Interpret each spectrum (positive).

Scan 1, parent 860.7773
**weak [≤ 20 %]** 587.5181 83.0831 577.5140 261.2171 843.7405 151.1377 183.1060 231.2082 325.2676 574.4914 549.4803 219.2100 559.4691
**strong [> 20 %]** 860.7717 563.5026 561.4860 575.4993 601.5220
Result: Lipid: TG 51:3 (C54H98O6, [M+NH4]+). Sum composition; the individual chains are not resolved. It comes off at 475 s.
Peak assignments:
- 219.2100 = C16H27+
- 559.4691 = C36H63O4+
- 561.4860 = C36H65O4+
- 563.5026 = C36H67O4+
- 574.4914 = C37H66O4+•
- 575.4993 = C37H67O4+
- 601.5220 = C39H69O4+
- 843.7405 = C54H99O6+
- 860.7717 = C54H102NO6+ (precursor)

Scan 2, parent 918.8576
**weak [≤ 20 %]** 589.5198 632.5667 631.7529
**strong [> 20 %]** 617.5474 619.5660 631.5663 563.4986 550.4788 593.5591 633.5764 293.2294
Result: The ion is C58H112NO6+. Class: Glycerolipids. It comes off at 492 s.
Peak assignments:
- 550.4788 = C34H64NO4+
- 589.5198 = C38H69O4+
- 617.5474 = C40H73O4+
- 619.5660 = C40H75O4+
- 631.5663 = C41H75O4+

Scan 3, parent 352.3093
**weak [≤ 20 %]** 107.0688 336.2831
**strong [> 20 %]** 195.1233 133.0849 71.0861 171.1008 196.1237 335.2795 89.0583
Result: Ion C18H42NO5+, likely [M+NH4]+ of C18H38O5; structure open. Class: Organooxygen compounds. It comes off at 479 s.
Candidates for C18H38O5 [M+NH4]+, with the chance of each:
- 2-[2-[2-(2-decoxyethoxy)ethoxy]ethoxy]ethanol, CCCCCCCCCCOCCOCCOCCOCCO (0.21)
- 2-[2-[2-[2-(3-methylnonoxy)ethoxy]ethoxy]ethoxy]ethanol, CCCCCCC(C)CCOCCOCCOCCOCCO (0.07)
- 2-[2-[2-(2-decan-2-yloxyethoxy)ethoxy]ethoxy]ethanol, CCCCCCCCC(C)OCCOCCOCCOCCO (0.04)
- something else (0.68)
Peak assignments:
- 71.0861 = C5H11+
- 171.1008 = C9H15O3+
- 195.1233 = C8H19O5+
- 335.2795 = C18H39O5+

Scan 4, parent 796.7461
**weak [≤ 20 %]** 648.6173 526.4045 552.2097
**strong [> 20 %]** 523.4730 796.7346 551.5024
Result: Lipid: TG 46:0 (C49H94O6, [M+NH4]+). Sum composition; the individual chains are not resolved. It comes off at 476 s.
Peak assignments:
- 523.4730 = C33H63O4+
- 551.5024 = C35H67O4+
- 796.7346 = C49H98NO6+ (precursor)

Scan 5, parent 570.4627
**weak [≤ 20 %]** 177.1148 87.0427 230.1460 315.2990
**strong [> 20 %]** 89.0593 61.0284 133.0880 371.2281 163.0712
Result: The ion is C29H64NO9+. Class: Organooxygen compounds. It comes off at 490 s.
Peak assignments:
- 61.0284 = C2H5O2+
- 89.0593 = C4H9O2+
- 177.1148 = C11H15NO+•
- 371.2281 = C16H35O9+

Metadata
Instrument: 6560 Q-TOF LC/MS
Study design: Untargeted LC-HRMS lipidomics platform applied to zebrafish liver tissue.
This injection: run type: pooled QC
Project: Lipidomics of zebrafish liver tissues
Keywords: lipidomics
